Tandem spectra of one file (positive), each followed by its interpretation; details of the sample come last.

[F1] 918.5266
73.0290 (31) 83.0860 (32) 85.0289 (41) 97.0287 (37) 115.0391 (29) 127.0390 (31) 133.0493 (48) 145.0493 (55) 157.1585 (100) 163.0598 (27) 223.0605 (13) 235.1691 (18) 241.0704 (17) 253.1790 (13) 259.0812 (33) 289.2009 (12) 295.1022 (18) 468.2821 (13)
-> Likely formula C21H38O10 ([2M+NH4]+, ion C42H80NO20+). Another ion of the same compound would help confirm this. Retention 5.7 min.
Annotated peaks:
  73.0290: C3H5O2+
  83.0860: C6H11+
  85.0289: C4H5O2+
  97.0287: C5H5O2+
  115.0391: C5H7O3+
  127.0390: C6H7O3+
  133.0493: C5H9O4+
  145.0493: C6H9O4+
  157.1585: C10H21O+
  163.0598: C6H11O5+
  223.0605: C11H11O5+
  235.1691: C15H23O2+
  241.0704: C11H13O6+
  259.0812: C11H15O7+
  289.2009: C15H29O5+
  295.1022: C11H19O9+
  468.2821: C21H42NO10+

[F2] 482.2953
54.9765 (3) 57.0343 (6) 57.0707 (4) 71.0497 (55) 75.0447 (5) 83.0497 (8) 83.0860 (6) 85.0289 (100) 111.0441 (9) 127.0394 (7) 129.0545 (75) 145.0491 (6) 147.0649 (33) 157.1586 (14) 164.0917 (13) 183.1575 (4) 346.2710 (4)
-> Likely formula C22H40O10 ([M+NH4]+, ion C22H44NO10+). Likely class: Fatty Acyls. Retention 5.7 min.
Annotated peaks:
  57.0343: C3H5O+
  57.0707: C4H9+
  71.0497: C4H7O+
  75.0447: C3H7O2+
  83.0497: C5H7O+
  83.0860: C6H11+
  85.0289: C4H5O2+
  111.0441: C6H7O2+
  127.0394: C6H7O3+
  129.0545: C6H9O3+
  145.0491: C6H9O4+
  147.0649: C6H11O4+
  157.1586: C10H21O+
  164.0917: C6H14NO4+

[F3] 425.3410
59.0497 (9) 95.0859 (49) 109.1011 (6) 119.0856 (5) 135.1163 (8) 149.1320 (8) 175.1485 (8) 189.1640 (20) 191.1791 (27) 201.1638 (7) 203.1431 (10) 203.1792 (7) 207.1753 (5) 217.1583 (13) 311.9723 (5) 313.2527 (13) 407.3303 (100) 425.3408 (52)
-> The ion is C29H45O2+. Retention 6.4 min.
Annotated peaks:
  59.0497: C3H7O+
  95.0859: C7H11+
  109.1011: C8H13+
  119.0856: C9H11+
  135.1163: C10H15+
  149.1320: C11H17+
  175.1485: C13H19+
  189.1640: C14H21+
  191.1791: C14H23+
  201.1638: C15H21+
  203.1431: C14H19O+
  203.1792: C15H23+
  207.1753: C14H23O+
  217.1583: C15H21O+
  313.2527: C22H33O+
  407.3303: C29H43O+ loss of H2O
  425.3408: C29H45O2+ (precursor)

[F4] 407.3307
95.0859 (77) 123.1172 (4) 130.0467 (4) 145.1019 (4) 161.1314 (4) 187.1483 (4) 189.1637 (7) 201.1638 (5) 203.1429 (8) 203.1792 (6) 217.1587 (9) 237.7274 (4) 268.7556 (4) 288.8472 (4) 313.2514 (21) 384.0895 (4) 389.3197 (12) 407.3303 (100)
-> The ion is C29H43O+. Retention 6.4 min.
Annotated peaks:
  95.0859: C7H11+
  123.1172: C9H15+
  145.1019: C11H13+
  187.1483: C14H19+
  189.1637: C14H21+
  201.1638: C15H21+
  203.1429: C14H19O+
  203.1792: C15H23+
  217.1587: C15H21O+
  389.3197: C29H41+ loss of H2O
  407.3303: C29H43O+ (precursor)

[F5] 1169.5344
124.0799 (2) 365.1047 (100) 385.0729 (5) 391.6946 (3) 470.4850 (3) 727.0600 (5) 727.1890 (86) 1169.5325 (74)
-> Likely formula C55H86O25 ([M+Na]+, ion C55H86NaO25+). Likely class: Prenol lipids. Retention 6.4 min.
Annotated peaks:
  365.1047: C12H22NaO11+
  385.0729: C14H18NaO11+
  727.1890: C26H40NaO22+
  1169.5325: C55H86NaO25+ (precursor)
Chance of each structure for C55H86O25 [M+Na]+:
  Camellioside B, CC(=O)OC1C(CO)OC(OC2C(OC3CCC4(C)C(CCC5(C)C4CC=C4C6CC(C)(C)CCC6(O)C(=O)CC45C)C3(C)C)OC(C(=O)O)C(O)C2OC2OC(CO)C(O)C(O)C2OC2OC(CO)C(O)C(O)C2O)C(O)C1O: 45%
  Camellidin I, CC(=O)OC12CC(C)(C)CCC1C(=O)CC1(C)C2=CCC2C3(C)CCC(OC4OC(C(=O)O)C(OC5OC(CO)C(O)C(O)C5OC5OC(CO)C(O)C(O)C5O)C(O)C4OC4OC(CO)C(O)C(O)C4O)C(C)(C)C3CCC21C: 9%
  CC(=O)OC12CC(C)(C)CCC1C(=O)CC1(C)C2=CCC2C3(C)CCC(OC4OC(C(=O)O)C(O)C(OC5OC(CO)C(O)C(O)C5OC5OC(CO)C(O)C(O)C5O)C4OC4OC(CO)C(O)C(O)C4O)C(C)(C)C3CCC21C: 5%
  CC(=O)OC12CC(C)(C)CCC1C(=O)CC1(C)C2=CCC2C3(C)CCC(OC4OC(C(=O)O)C(OC5OC(CO)C(OC6OC(CO)C(O)C(O)C6O)C(O)C5O)C(O)C4OC4OC(CO)C(O)C(O)C4O)C(C)(C)C3CCC21C: 3%
  something else: 38%

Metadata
Organism: Pelargonium
Acquired on: Orbitrap Fusion
Setting: botanical garden, adult live plants
Material: flower
Data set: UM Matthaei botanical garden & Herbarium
